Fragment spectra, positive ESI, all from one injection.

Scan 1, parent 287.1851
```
135.1169, 100 "C10H15+ (loss of C5H12O5)"
153.1276, 69 "C10H17O+ (loss of C5H10O4)"
231.1593, 49 "C12H23O4+ (loss of C3H4O)"
217.1440, 42 "C11H21O4+ (loss of C4H6O)"
287.1849, 39 "C15H27O5+ precursor"
107.0857, 34 "C8H11+ (loss of C7H16O5)"
93.0700, 32 "C7H9+ (loss of C8H18O5)"
97.0649, 29 "C6H9O+ (loss of C9H18O4)"
153.0184, 25
95.0856, 20 "C7H11+ (loss of C8H16O5)"
```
Ion formula C15H27O5+; adduct and structure open. Eluted at 608 s.

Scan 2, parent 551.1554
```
137.0599, 100 "C8H9O2+"
491.1345, 75 "C27H23O9+ (loss of C2H4O2)"
355.0821, 60 "C19H15O7+ (loss of C10H12O4)"
367.0820, 18 "C20H15O7+ (loss of C9H12O4)"
340.0588, 7
122.0364, 7
322.0476, 6
339.0510, 5 "C18H11O7+"
294.0524, 4
352.0587, 3
```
C29H27O11+; most likely C29H26O11 as [M+H]+. No structure assigned. Eluted at 611 s.

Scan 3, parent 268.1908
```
250.1805, 100 "C15H24NO2+ (loss of H2O)"
136.0759, 99 "C8H10NO+ (loss of C7H16O2)"
181.1100, 62 "C10H15NO2+•"
140.0708, 42 "C7H10NO2+ (loss of C8H16O)"
152.0709, 34 "C8H10NO2+ (loss of C7H16O)"
124.0759, 25 "C7H10NO+ (loss of C8H16O2)"
122.0603, 22 "C7H8NO+ (loss of C8H18O2)"
150.1281, 19 "C10H16N+ (loss of C5H10O3)"
71.0495, 18 "C4H7O+ (loss of C11H19NO2)"
109.0525, 13 "C6H7NO+•"
```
C15H26NO3+; most likely C15H25NO3 as [M+H]+. No structure assigned. Eluted at 613 s.

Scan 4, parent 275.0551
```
275.0551, 100 "C14H11O6+ precursor"
242.0213, 43
214.0264, 33
260.0316, 13 "C13H8O6+•"
158.0365, 8 "C10H6O2+•"
105.0701, 6
133.1013, 5
173.0236, 4
119.0857, 4
147.1170, 4
```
C14H11O6+; most likely C14H10O6 as [M+H]+. No structure assigned. Eluted at 613 s.

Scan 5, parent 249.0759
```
145.0651, 100 "C10H9O+ (loss of C3H4O4)"
117.0701, 65 "C9H9+ (loss of C4H4O5)"
217.0502, 56 "C12H9O4+ (loss of CH4O)"
189.0549, 37 "C11H9O3+ (loss of C2H4O2)"
115.0545, 28 "C9H7+ (loss of C4H6O5)"
173.0601, 23 "C11H9O2+ (loss of C2H4O3)"
249.0760, 19 "C13H13O5+ precursor"
159.0444, 18 "C10H7O2+ (loss of C3H6O3)"
155.0606, 15
231.0658, 9 "C13H11O4+ (loss of H2O)"
```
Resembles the [M+H-H2O]+ spectrum of 4,8-dihydroxy-7-(hydroxymethyl)-6-methoxy-3,4-dihydro-2H-naphthalen-1-one (COc1cc2c(c(O)c1CO)C(=O)CCC2O, m/z 221.0808); the precursor differs by +CO. That gives C13H13O5+. The link is tentative. Eluted at 614 s.

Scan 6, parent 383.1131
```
351.0872, 100 "C20H15O6+ (loss of CH4O)"
263.0705, 55 "C17H11O3+ (loss of C4H8O4)"
262.0627, 29 "C17H10O3+•"
383.1135, 22 "C21H19O7+ precursor"
290.0574, 18 "C18H10O4+•"
323.0917, 18 "C19H15O5+ (loss of C2H4O2)"
235.0758, 14 "C16H11O2+ (loss of C5H8O5)"
308.0677, 13 "C18H12O5+•"
307.0599, 12 "C18H11O5+ (loss of C3H8O2)"
234.0680, 12 "C16H10O2+•"
```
Ion formula C21H19O7+; adduct and structure open. Eluted at 614 s.

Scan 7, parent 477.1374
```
477.1377, 100 "C21H26NaO11+ precursor"
433.1476, 50 "C20H26NaO9+ (loss of CO2)"
355.1009, 31 "C14H20NaO9+ (loss of C7H6O2)"
311.1099, 18 "C13H20NaO7+ (loss of C8H6O4)"
391.1374, 8 "C18H24NaO8+ (loss of C3H2O3)"
229.0837, 7 "C12H14NaO3+"
271.0423, 5 "C9H12NaO8+"
269.1000, 5 "C11H18NaO6+"
299.0546, 3
227.0524, 2 "C8H12NaO6+"
```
C21H26NaO11+; most likely C21H26O11 as [M+Na]+. No structure assigned. Eluted at 614 s.
Ranked candidates for C21H26O11 [M+Na]+: CC(=CCOC(=O)c1ccccc1)COC1OC(COC(=O)CC(=O)O)C(O)C(O)C1O (in silico) (15%); other (85%)

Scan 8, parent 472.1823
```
127.0392, 100 "C6H7O3+"
85.0286, 89 "C4H5O2+"
97.0286, 65 "C5H5O2+"
105.0185, 61 "C3H5O4+"
145.0498, 47 "C6H9O4+"
109.0286, 38 "C6H5O2+"
87.0079, 30 "C3H3O3+"
159.0292, 29 "C6H7O5+"
231.0504, 25 "C9H11O7+"
105.0336, 23 "C7H5O+"
```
C21H30NO11+; most likely C21H26O11 as [M+NH4]+. No structure assigned. Eluted at 616 s.

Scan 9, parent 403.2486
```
403.2501, 100 "C24H35O5+ precursor"
367.2272, 62 "C24H31O3+ (loss of 2 H2O)"
385.2383, 56 "C24H33O4+ (loss of H2O)"
131.0857, 52 "C10H11+"
145.1014, 49 "C11H13+"
105.0700, 44 "C8H9+"
159.1171, 40 "C12H15+"
93.0701, 37 "C7H9+"
171.1171, 34 "C13H15+"
117.0700, 33 "C9H9+"
```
Ion formula C24H35O5+; adduct and structure open. Eluted at 622 s.

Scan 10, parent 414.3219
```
366.3011, 100 "C22H40NO3+ (loss of CH4O2)"
116.0708, 69 "C5H10NO2+"
396.3117, 56 "C23H42NO4+ (loss of H2O)"
378.3011, 39 "C23H40NO3+ (loss of 2 H2O)"
82.0654, 21 "C5H8N+"
88.0395, 21 "C3H6NO2+"
304.2634, 15 "C20H34NO+ (loss of C3H10O4)"
81.0702, 14 "C6H9+"
79.0545, 11 "C6H7+"
95.0856, 11 "C7H11+"
```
C23H44NO5+; most likely C23H43NO5 as [M+H]+. No structure assigned. Eluted at 623 s.

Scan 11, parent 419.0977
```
419.0978, 100 "C20H19O10+ precursor"
284.0678, 54 "C16H12O5+•"
255.0654, 44 "C15H11O4+ (loss of C5H8O6)"
299.0548, 42 "C16H11O6+ (loss of C4H8O4)"
331.0814, 27 "C17H15O7+ (loss of C3H4O3)"
256.0732, 22 "C15H12O4+•"
329.0657, 21 "C17H13O7+ (loss of C3H6O3)"
330.0736, 19 "C17H14O7+•"
315.0496, 15 "C16H11O7+ (loss of C4H8O3)"
312.0627, 15 "C17H12O6+•"
```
Ion formula C20H19O10+; adduct and structure open. Eluted at 631 s.

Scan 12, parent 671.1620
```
521.1088, 100 "C27H21O11+ (loss of C5H10O5)"
551.1193, 76 "C28H23O12+ (loss of C4H8O4)"
575.1196, 62 "C30H23O12+ (loss of C2H8O4)"
299.0549, 37 "C16H11O6+"
635.1411, 35 "C32H27O14+ (loss of 2 H2O)"
617.1303, 32 "C32H25O13+ (loss of 3 H2O)"
269.0446, 32 "C15H9O5+"
605.1307, 26 "C31H25O13+ (loss of CH6O3)"
653.1530, 16 "C32H29O15+ (loss of H2O)"
477.1186, 15 "C26H21O9+ (loss of C6H10O7)"
```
Ion formula probably C32H31O16+. Eluted at 652 s.

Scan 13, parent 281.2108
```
93.0701, 100 "C7H9+ (loss of C10H20O3)"
121.1014, 84 "C9H13+ (loss of C8H16O3)"
79.0545, 77 "C6H7+"
81.0701, 71 "C6H9+"
107.0857, 66 "C8H11+ (loss of C9H18O3)"
91.0544, 59 "C7H7+ (loss of C10H22O3)"
95.0857, 55 "C7H11+ (loss of C10H18O3)"
119.0858, 42 "C9H11+ (loss of C8H18O3)"
133.1014, 42 "C10H13+ (loss of C7H16O3)"
105.0700, 33 "C8H9+ (loss of C9H20O3)"
```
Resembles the [M+H]+ spectrum of ilicic acid (C=C(C(=O)O)C1CCC2(C)CCCC(C)(O)C2C1, m/z 253.1798); the precursor differs by +C2H4. Ion C17H29O3+, neutral C17H28O3. Treat the relationship as a lead only. Eluted at 654 s.

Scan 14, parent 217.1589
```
217.1593, 100 "C15H21O+ precursor"
91.0543, 48 "C7H7+ (loss of C8H14O)"
131.0858, 45 "C10H11+ (loss of C5H10O)"
199.1484, 43 "C15H19+ (loss of H2O)"
117.0700, 40 "C9H9+ (loss of C6H12O)"
119.0857, 39 "C9H11+ (loss of C6H10O)"
133.1013, 31 "C10H13+ (loss of C5H8O)"
105.0700, 29 "C8H9+ (loss of C7H12O)"
157.1015, 20 "C12H13+ (loss of C3H8O)"
143.0858, 20 "C11H11+ (loss of C4H10O)"
```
Ion formula C15H21O+; adduct and structure open. Eluted at 655 s.

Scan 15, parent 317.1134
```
299.1024, 100 "C16H15N2O4+ (loss of H2O)"
317.1133, 93 "C16H17N2O5+ precursor"
225.1026, 19 "C14H13N2O+ (loss of C2H4O4)"
271.1078, 19 "C15H15N2O3+ (loss of CH2O2)"
253.0972, 12 "C15H13N2O2+ (loss of CH2O2 + H2O)"
197.1075, 7 "C13H13N2+ (loss of C3H4O5)"
255.1131, 5 "C15H15N2O2+ (loss of CH2O3)"
210.0788, 3
240.0895, 3
268.0845, 3
```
Ion formula C16H17N2O5+; adduct and structure open. Eluted at 657 s.

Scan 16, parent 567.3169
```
81.0338, 100 "C5H5O+"
81.0701, 78 "C6H9+"
93.0700, 71 "C7H9+"
127.0391, 65 "C6H7O3+"
95.0856, 63 "C7H11+"
105.0701, 58 "C8H9+"
109.0286, 55 "C6H5O2+"
97.0286, 55 "C5H5O2+"
131.0858, 51 "C10H11+"
79.0545, 51 "C6H7+"
```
Ion formula C30H47O10+; adduct and structure open. Eluted at 659 s.

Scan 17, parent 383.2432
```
137.0599, 100 "C8H9O2+"
277.1798, 58 "C17H25O3+ (loss of C4H10O3)"
295.1901, 30 "C17H27O4+ (loss of C4H8O2)"
81.0701, 25 "C6H9+"
111.0442, 19 "C6H7O2+"
133.1013, 13 "C10H13+"
231.1749, 13 "C16H23O+ (loss of C5H12O5)"
249.1852, 13 "C16H25O2+ (loss of C5H10O4)"
93.0700, 12 "C7H9+"
107.0856, 10 "C8H11+"
```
Ion formula C21H35O6+; adduct and structure open. Eluted at 662 s.

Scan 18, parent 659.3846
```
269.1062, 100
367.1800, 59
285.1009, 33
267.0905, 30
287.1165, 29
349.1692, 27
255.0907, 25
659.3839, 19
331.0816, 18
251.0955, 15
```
No annotation. Eluted at 670 s.

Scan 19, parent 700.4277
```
105.0701, 100 "C8H9+"
89.0599, 87 "C4H9O2+"
121.0650, 83 "C8H9O+"
133.0861, 53 "C6H13O3+"
269.1539, 16 "C18H21O2+"
177.1125, 16 "C8H17O4+"
147.0807, 15 "C10H11O+"
87.0442, 13 "C4H7O2+"
131.0857, 13 "C10H11+"
277.0896, 10 "C21H11N+•"
```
C36H62NO12+; most likely C36H58O12 as [M+NH4]+. No structure assigned. Eluted at 671 s.

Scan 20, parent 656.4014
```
105.0701, 100 "C8H9+"
121.0650, 86 "C8H9O+"
89.0599, 81 "C4H9O2+"
133.0861, 53 "C6H13O3+"
269.1537, 17 "C18H21O2+"
147.0807, 16 "C10H11O+"
177.1124, 14 "C8H17O4+"
87.0443, 12 "C4H7O2+"
131.0857, 11 "C10H11+"
91.0543, 8 "C7H7+"
```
C34H58NO11+; most likely C34H54O11 as [M+NH4]+. No structure assigned. Eluted at 671 s.
Ranked candidates for C34H54O11 [M+NH4]+: CC(c1ccccc1)c1ccc(OCCOCCOCCOCCOCCOCCOCCOCCOCCOCCO)cc1 (in silico) (8%); CC(c1ccccc1)c1ccccc1OCCOCCOCCOCCOCCOCCOCCOCCOCCOCCO (in silico) (3%); other (89%)

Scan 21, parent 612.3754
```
105.0700, 100 "C8H9+"
121.0650, 93 "C8H9O+"
89.0599, 83 "C4H9O2+"
133.0861, 50 "C6H13O3+"
269.1536, 18 "C18H21O2+"
147.0807, 16 "C10H11O+"
177.1125, 13 "C8H17O4+"
165.0914, 11 "C10H13O2+"
87.0442, 11 "C4H7O2+"
131.0857, 10 "C10H11+"
```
C32H54NO10+; most likely C32H50O10 as [M+NH4]+. No structure assigned. Eluted at 673 s.
Ranked candidates for C32H50O10 [M+NH4]+: CC(c1ccccc1)c1ccc(OCCOCCOCCOCCOCCOCCOCCOCCOCCO)cc1 (in silico) (9%); OCCOCCOCCOCCOCCOCCOCCOCCOCCOc1ccccc1CCc1ccccc1 (in silico) (3%); other (88%)

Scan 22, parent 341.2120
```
145.1015, 100 "C11H13+ (loss of C11H16O3)"
95.0493, 86 "C6H7O+"
341.2112, 45 "C22H29O3+ precursor"
83.0858, 44 "C6H11+"
105.0701, 40 "C8H9+"
107.0857, 34 "C8H11+"
173.0965, 31 "C12H13O+ (loss of C10H16O2)"
169.1014, 28 "C13H13+ (loss of C9H16O3)"
157.1014, 27 "C12H13+ (loss of C10H16O3)"
159.1172, 27 "C12H15+ (loss of C10H14O3)"
```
Ion formula C22H29O3+; adduct and structure open. Eluted at 675 s.

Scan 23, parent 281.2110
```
93.0700, 100 "C7H9+ (loss of C10H20O3)"
79.0545, 81 "C6H7+"
281.2113, 67 "C17H29O3+ precursor"
121.1014, 67 "C9H13+ (loss of C8H16O3)"
95.0856, 60 "C7H11+ (loss of C10H18O3)"
81.0701, 59 "C6H9+"
91.0543, 59 "C7H7+ (loss of C10H22O3)"
107.0857, 50 "C8H11+ (loss of C9H18O3)"
133.1014, 42 "C10H13+ (loss of C7H16O3)"
125.0963, 35 "C8H13O+ (loss of C9H16O2)"
```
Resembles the [M+H]+ spectrum of 6,7-bis(hydroxymethyl)-4,9a-dimethyl-2,7,8,9-tetrahydro-1H-benzo[7]annulen-3-one (CC1=C2C=C(CO)C(CO)CCC2(C)CCC1=O, m/z 251.1642); the precursor differs by +C2H6. Formula C17H28O3, [M+H]+. The formula is firmer than the structure. Eluted at 680 s.

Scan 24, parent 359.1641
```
116.0167, 100 "C4H6NOS+"
285.1269, 65 "C13H21N2O3S+ (loss of C3H6O2)"
359.1648, 54 "C16H27N2O5S+ precursor"
210.0952, 36 "C11H16NOS+ (loss of C5H11NO4)"
313.1214, 20 "C14H21N2O4S+ (loss of C2H6O)"
144.0116, 17 "C5H6NO2S+"
162.0223, 14 "C5H8NO3S+ (loss of C11H19NO2)"
109.1014, 10 "C8H13+"
86.9901, 10 "C3H3OS+"
182.1002, 8 "C10H16NS+ (loss of C6H11NO5)"
```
C16H27N2O5S+; most likely C16H26N2O5S as [M+H]+. No structure assigned. Likely class: Carboxylic acids and derivatives. Eluted at 695 s.

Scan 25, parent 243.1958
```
95.0857, 100 "C7H11+ (loss of C7H16O3)"
161.1328, 93 "C12H17+ (loss of C2H10O3)"
81.0702, 79 "C6H9+ (loss of C8H18O3)"
179.1434, 56 "C12H19O+ (loss of C2H8O2)"
119.0857, 39 "C9H11+ (loss of C5H16O3)"
133.1014, 37 "C10H13+ (loss of C4H14O3)"
97.0650, 26 "C6H9O+ (loss of C8H18O2)"
105.0701, 24 "C8H9+ (loss of C6H18O3)"
91.0544, 20 "C7H7+ (loss of C7H20O3)"
85.0650, 18 "C5H9O+ (loss of C9H18O2)"
```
Ion formula C14H27O3+; adduct and structure open. Likely class: Fatty Acyls. Eluted at 696 s.

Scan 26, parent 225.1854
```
161.1328, 100 "C12H17+ (loss of C2H8O2)"
95.0857, 99 "C7H11+ (loss of C7H14O2)"
179.1433, 79 "C12H19O+ (loss of C2H6O)"
81.0701, 71 "C6H9+ (loss of C8H16O2)"
119.0858, 37 "C9H11+ (loss of C5H14O2)"
133.1014, 29
105.0700, 26 "C8H9+ (loss of C6H16O2)"
137.1327, 25 "C10H17+ (loss of C4H8O2)"
135.1170, 18 "C10H15+ (loss of C4H10O2)"
97.0650, 17 "C6H9O+ (loss of C8H16O)"
```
Ion formula C14H25O2+; adduct and structure open. Eluted at 697 s.

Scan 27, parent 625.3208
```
625.3210, 100 "C30H50NaO12+ precursor"
463.2673, 27 "C24H40NaO7+ (loss of C6H10O5)"
445.2568, 27 "C24H38NaO6+ (loss of C6H12O6)"
203.0528, 5 "C6H12NaO6+"
389.2663, 3 "C22H38NaO4+"
527.2112, 1 "C23H36NaO12+ (loss of C7H14)"
551.2860, 1
291.1569, 1
81.0700, 1
453.1755, 1
```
C30H50NaO12+; most likely C30H50O12 as [M+Na]+. No structure assigned. Likely class: Fatty Acyls. Eluted at 698 s.
Ranked candidates for C30H50O12 [M+Na]+: CCC=CCC=CCC=CCCCCCCCC(=O)OCC1(OC2OC(CO)C(O)C(O)C2O)OC(CO)C(O)C1O (12%); CCC=CCC=CCC=CCCCCCCCC(=O)OCC1OC(CO)(OC2OC(CO)C(O)C(O)C2O)C(O)C1O (8%); CCC=CCC=CCC=CCCCCCCCC(=O)OC1C(OC2OC(CO)C(O)C(O)C2O)OC(CO)C(O)C1O (6%); CCC=CCC=CCC=CCCCCCCCC(=O)OCC1OC(OC2(CO)OC(CO)C(O)C2O)C(O)C(O)C1O (5%); other (69%)

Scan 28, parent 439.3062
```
439.3062, 100 "C25H43O6+ precursor"
365.2694, 34 "C22H37O4+ (loss of C3H6O2)"
347.2588, 31 "C22H35O3+ (loss of C3H8O3)"
421.2954, 16 "C25H41O5+ (loss of H2O)"
135.0805, 4 "C9H11O+"
165.0912, 3 "C10H13O2+"
329.2474, 3 "C22H33O2+ (loss of C3H10O4)"
263.2010, 3 "C17H27O2+ (loss of C8H16O4)"
177.1277, 2 "C12H17O+"
95.0857, 2 "C7H11+"
```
Ion formula C25H43O6+; adduct and structure open. Eluted at 703 s.

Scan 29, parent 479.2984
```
479.2993, 100 "C25H44NaO7+ precursor"
461.2883, 46 "C25H42NaO6+ (loss of H2O)"
393.2255, 43 "C20H34NaO6+ (loss of C5H10O)"
297.1671, 14 "C14H26NaO5+ (loss of C11H18O2)"
81.0702, 2 "C6H9+"
361.2371, 2 "C22H33O4+ (loss of C3H11NaO3)"
264.0690, 2
387.2517, 2
307.2830, 1
135.0805, 1
```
C25H44NaO7+; most likely C25H44O7 as [M+Na]+. No structure assigned. Eluted at 703 s.

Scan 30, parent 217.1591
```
91.0544, 100 "C7H7+ (loss of C8H14O)"
217.1594, 93 "C15H21O+ precursor"
117.0701, 80 "C9H9+ (loss of C6H12O)"
131.0857, 66 "C10H11+ (loss of C5H10O)"
199.1484, 46 "C15H19+ (loss of H2O)"
143.0858, 30 "C11H11+ (loss of C4H10O)"
119.0857, 29 "C9H11+ (loss of C6H10O)"
133.1013, 28 "C10H13+ (loss of C5H8O)"
105.0701, 28 "C8H9+ (loss of C7H12O)"
157.1015, 25 "C12H13+ (loss of C3H8O)"
```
Ion formula C15H21O+; adduct and structure open. Eluted at 704 s.

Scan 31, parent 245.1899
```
145.1014, 100 "C11H13+ (loss of C6H12O)"
159.1171, 68 "C12H15+ (loss of C5H10O)"
119.0857, 44 "C9H11+ (loss of C8H14O)"
117.0700, 38 "C9H9+ (loss of C8H16O)"
171.1171, 31 "C13H15+ (loss of C4H10O)"
157.1015, 28 "C12H13+ (loss of C5H12O)"
131.0857, 17 "C10H11+ (loss of C7H14O)"
245.1903, 16 "C17H25O+ precursor"
143.0857, 15 "C11H11+ (loss of C6H14O)"
129.0700, 13 "C10H9+ (loss of C7H16O)"
```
Ion formula C17H25O+; adduct and structure open. Eluted at 705 s.

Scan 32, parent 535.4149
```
535.4149, 100 "C36H55O3+ precursor"
517.4048, 76 "C36H53O2+ (loss of H2O)"
361.2352, 23
183.1171, 23 "C14H15+"
169.1015, 20 "C13H13+"
197.1327, 19 "C15H17+"
81.0701, 18 "C6H9+"
209.1328, 17 "C16H17+"
95.0857, 17 "C7H11+"
195.1172, 17 "C15H15+"
```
Ion formula C36H55O3+; adduct and structure open. Eluted at 713 s.

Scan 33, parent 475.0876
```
325.0346, 100 "C17H9O7+ (loss of C5H10O5)"
385.0562, 60 "C19H13O9+ (loss of C3H6O3)"
297.0392, 11 "C16H9O6+ (loss of C6H10O6)"
209.0084, 7 "C9H5O6+"
353.0297, 3
329.0657, 3
357.0616, 3
163.0027, 3
135.0443, 2
95.0857, 2
```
Ion formula C22H19O12+; adduct and structure open. Eluted at 720 s.

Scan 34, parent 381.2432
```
381.2425, 100 "C25H33O3+ precursor"
95.0493, 97 "C6H7O+"
107.0857, 77 "C8H11+"
97.0650, 73 "C6H9O+"
157.1014, 66 "C12H13+"
83.0857, 65 "C6H11+"
213.1277, 59 "C15H17O+ (loss of C10H16O2)"
95.0857, 56 "C7H11+"
145.1014, 46 "C11H13+"
195.1166, 45 "C15H15+ (loss of C10H18O3)"
```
Ion formula C25H33O3+; adduct and structure open. Eluted at 720 s.

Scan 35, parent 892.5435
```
105.0701, 100 "C8H9+"
89.0599, 47
133.0861, 29
225.1279, 19 "C16H17O+"
87.0443, 9 "C4H7O2+"
177.1125, 8
121.0650, 7 "C8H9O+"
373.2167, 7 "C26H29O2+"
131.0857, 7 "C10H11+"
147.0807, 6 "C10H11O+"
```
C48H78NO14+; most likely C48H74O14 as [M+NH4]+. No structure assigned. Likely class: Benzene and substituted derivatives. Eluted at 738 s.
Ranked candidates for C48H74O14 [M+NH4]+: CC(c1ccccc1)c1ccc(OCCOCCOCCOCCOCCOCCOCCOCCOCCOCCOCCOCCOCCO)c(C(C)c2ccccc2)c1 (30%); other (70%)

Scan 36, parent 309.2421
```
97.0650, 100 "C6H9O+"
263.2008, 92 "C17H27O2+ (loss of C2H6O)"
81.0701, 44 "C6H9+"
133.1014, 37 "C10H13+ (loss of C9H20O3)"
93.0701, 32 "C7H9+"
95.0857, 31 "C7H11+"
121.1014, 31 "C9H13+ (loss of C10H20O3)"
107.0857, 29 "C8H11+"
147.1171, 24 "C11H15+ (loss of C8H18O3)"
105.0700, 22 "C8H9+"
```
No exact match. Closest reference: FA 18:3 ethyl ester ([M+H]+ 307.2632), shifted by +1.9793 (+O -CH2). Formula C19H32O3, [M+H]+. The scaffold is a hypothesis. Eluted at 748 s.

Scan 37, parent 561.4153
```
81.0702, 100 "C6H9+"
95.0857, 66 "C7H11+"
93.0701, 61 "C7H9+"
119.0857, 60 "C9H11+"
105.0701, 60 "C8H9+"
147.1170, 54 "C11H15+"
145.1015, 53 "C11H13+"
107.0857, 50 "C8H11+"
131.0857, 48 "C10H11+"
91.0544, 48 "C7H7+"
```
Ion formula probably C34H57O6+. Eluted at 749 s.

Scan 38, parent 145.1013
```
145.1014, 100 "C11H13+ precursor"
117.0700, 47 "C9H9+ (loss of C2H4)"
121.9663, 23
105.0701, 15 "C8H9+ (loss of C3H4)"
91.0544, 14 "C7H7+ (loss of C4H6)"
130.0779, 11 "C10H10+•"
143.0857, 5
115.0544, 3 "C9H7+ (loss of C2H6)"
100.0758, 3
116.0623, 3
```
Ion formula C11H13+; adduct and structure open. Possibly an in-source product of scan 37. Eluted at 750 s.

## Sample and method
Organism listed for the study: Solanum lycopersicum
Acquired on: Q Exactive
Material: soil
Method: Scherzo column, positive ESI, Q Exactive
Extract: methanol-water (1:1)
Study: Tomato Endophyte Positive Mode
